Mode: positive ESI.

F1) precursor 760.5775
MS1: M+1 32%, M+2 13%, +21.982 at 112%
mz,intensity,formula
124.9984,6,C2H6O4P+
184.0717,100,C5H15NO4P+
185.0747,5,
758.5632,14,
760.5743,14,precursor
Call: Lipid: PC 34:1 (C42H82NO8P, [M+H]+). RT = 11.8 min Energy setting: 20.

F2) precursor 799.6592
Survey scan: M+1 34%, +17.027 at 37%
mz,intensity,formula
178.0417,6,
184.0713,100,C5H15NO4P+
263.0612,4,
264.2734,5,
308.1606,3,
360.0249,4,
471.2278,4,
529.3232,6,
568.8965,6,
636.3229,7,
662.1645,5,
669.3757,4,
692.1552,6,
696.4465,3,
705.9609,6,
780.5451,5,
781.5466,3,
799.6638,5,precursor
Call: SM 41:2;O2, C46H91N2O6P, [M+H]+; sphingomyelin by its class-specific fragments. RT = 12.0 min Energy setting: 20.

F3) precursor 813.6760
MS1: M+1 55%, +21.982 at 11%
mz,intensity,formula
125.0001,5,
184.0712,100,C5H15NO4P+
185.0746,5,
425.1328,7,
813.6749,21,precursor
Call: sphingomyelin; SM 42:2;O2; C47H93N2O6P; [M+H]+. Sum composition; the individual chains are not resolved. RT = 12.3 min Energy setting: 20.

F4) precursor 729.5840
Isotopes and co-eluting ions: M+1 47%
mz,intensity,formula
124.9974,9,C4HN2O3+
126.0023,7,
166.0590,4,
184.0719,100,C5H15NO4P+
185.0776,6,
264.2654,6,
265.2768,7,
266.2703,6,
282.0995,5,
311.2194,6,
350.1889,4,
432.3070,4,
461.0040,7,
650.4802,7,
670.0311,6,
714.9299,28,
727.4363,4,
729.5826,24,precursor
Call: SM 36:2;O2, C41H81N2O6P, [M+H]+; sphingomyelin by its class-specific fragments. RT = 12.4 min Energy setting: 20.

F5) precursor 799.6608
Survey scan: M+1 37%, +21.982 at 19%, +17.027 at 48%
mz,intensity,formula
126.0535,11,C6H8NO2+
175.1487,11,
184.0716,100,C5H15NO4P+
210.1344,7,
268.2567,8,
278.9983,9,
347.1770,9,
366.0495,7,
389.2635,7,
413.0789,9,
414.2169,7,
512.8850,6,
574.4866,7,
616.0764,9,
616.5215,9,
681.1921,11,
783.6661,8,
799.6560,16,precursor
Call: SM 41:2;O2, C46H91N2O6P, [M+H]+; sphingomyelin by its class-specific fragments. RT = 12.8 min Energy setting: 20.

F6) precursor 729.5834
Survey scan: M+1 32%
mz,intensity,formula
110.1020,4,
124.9986,7,C2H6O4P+
184.0718,100,C5H15NO4P+
185.0699,5,C11H9N2O+
204.0862,4,
249.1653,6,
264.2632,5,
274.1422,7,C16H20NO3+
290.0825,5,
292.0994,5,
339.2897,6,
359.2195,4,
474.2786,5,
507.4003,7,
515.8478,4,
688.2114,3,
697.1059,4,
729.5818,20,precursor
Call: sphingomyelin; SM 36:2;O2; C41H81N2O6P; [M+H]+. RT = 12.9 min Energy setting: 20.

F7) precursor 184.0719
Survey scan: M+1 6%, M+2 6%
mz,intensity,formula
57.0691,56,C4H9+
71.0727,48,
86.0961,100,C5H12N+ (loss of H3PO4)
Call: Ion formula C5H15NO4P+; adduct and structure open. May be an in-source fragment. RT = 13.0 min Energy setting: 20.

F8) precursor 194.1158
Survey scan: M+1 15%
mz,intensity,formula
42.0537,36,
45.0331,47,C2H5O+
53.0390,100,C4H5+
54.0852,14,
55.0167,44,C3H3O+
79.0508,58,
82.0642,28,C5H8N+
106.0629,34,
134.0580,67,
135.0423,74,C8H7O2+ (loss of C3H9N)
150.0536,35,C8H8NO2+ (loss of C3H8)
150.0627,28,
151.0609,60,C8H9NO2+•
160.9108,28,
164.0705,64,
166.0850,71,C9H12NO2+ (loss of C2H4)
179.0903,54,
Call: Ion formula C11H16NO2+; adduct and structure open. RT = 13.3 min Energy setting: 20.
Chance of each structure for C11H15NO2 [M+H]+: 43% Ethyl 4-(dimethylamino)benzoate, CCOC(=O)c1ccc(N(C)C)cc1; 8% methyl 4-[ethyl(methyl)amino]benzoate, CCN(C)c1ccc(C(=O)OC)cc1; 49% none of these

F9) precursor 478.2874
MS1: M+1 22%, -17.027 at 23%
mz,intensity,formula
44.0489,29,C2H6N+
55.0541,34,C4H7+
81.0716,18,
120.0801,14,C8H10N+
127.0718,16,
153.0204,12,
195.0446,14,
228.1698,14,
242.0066,9,
247.9761,11,
250.1683,11,
271.1033,15,
306.2763,14,C20H36NO+
337.2693,100,
338.2808,16,
379.2909,12,
445.2957,20,
461.1933,11,
Call: LPE 18:2, C23H44NO7P, [M+H]+; lysophosphatidylethanolamine by its class-specific fragments. The chain is known only by its carbons and double bonds. RT = 13.5 min Energy setting: 20.

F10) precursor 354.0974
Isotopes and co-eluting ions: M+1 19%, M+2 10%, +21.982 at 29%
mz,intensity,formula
43.0541,22,C3H7+
45.0328,11,C2H5O+
55.0166,18,C3H3O+
86.0953,10,C5H12N+
115.0532,12,C9H7+
133.0638,16,C9H9O+
143.0495,9,
144.0545,8,
147.0419,10,
152.1064,9,C9H14NO+
161.0591,22,C10H9O2+
171.0432,10,C11H7O2+
189.0517,65,
269.0091,11,C11H9O6S+ (loss of C5H11N)
273.1369,8,
274.1416,100,C16H20NO3+ (loss of SO3)
275.1469,16,
354.0972,22,precursor
Call: Ion C16H20NO6S+, likely [M+H]+ of C16H19NO6S; structure open. RT = 14.3 min Energy setting: 20.
Chance of each structure for C16H19NO6S [M+H]+: 8% O=C(C=CC=Cc1ccc(O)c(OS(=O)(=O)O)c1)N1CCCCC1 (in silico); 7% O=C(C=CC=Cc1ccc(OS(=O)(=O)O)c(O)c1)N1CCCCC1 (in silico); 85% none of these

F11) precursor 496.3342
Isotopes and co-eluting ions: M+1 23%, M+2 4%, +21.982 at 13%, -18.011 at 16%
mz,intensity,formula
45.0342,13,C2H5O+
60.0809,10,C3H10N+
72.0447,7,C3H6NO+
86.0934,19,
91.0540,9,C7H7+
104.1050,10,
131.0842,5,C10H11+
156.0734,7,
167.2135,5,
183.0674,6,
184.0715,71,C5H15NO4P+
337.2661,12,
415.2989,8,
419.2486,5,
421.2397,8,
478.3249,17,C24H49NO6P+ (loss of H2O)
479.3293,9,
496.3354,100,precursor
Call: Level 3: LPC 16:0 | C24H50NO7P | [M+H]+. RT = 14.5 min Energy setting: 20.

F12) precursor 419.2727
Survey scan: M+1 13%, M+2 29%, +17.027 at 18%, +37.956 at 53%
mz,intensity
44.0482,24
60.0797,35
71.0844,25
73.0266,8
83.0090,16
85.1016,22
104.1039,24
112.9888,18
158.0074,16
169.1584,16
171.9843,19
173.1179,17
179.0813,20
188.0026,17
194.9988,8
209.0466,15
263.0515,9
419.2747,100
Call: No confident match or formula. RT = 14.9 min Energy setting: 20.

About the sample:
Organism or sample type: Homo sapiens
Instrument: Bruker TIMS tof MS
Sample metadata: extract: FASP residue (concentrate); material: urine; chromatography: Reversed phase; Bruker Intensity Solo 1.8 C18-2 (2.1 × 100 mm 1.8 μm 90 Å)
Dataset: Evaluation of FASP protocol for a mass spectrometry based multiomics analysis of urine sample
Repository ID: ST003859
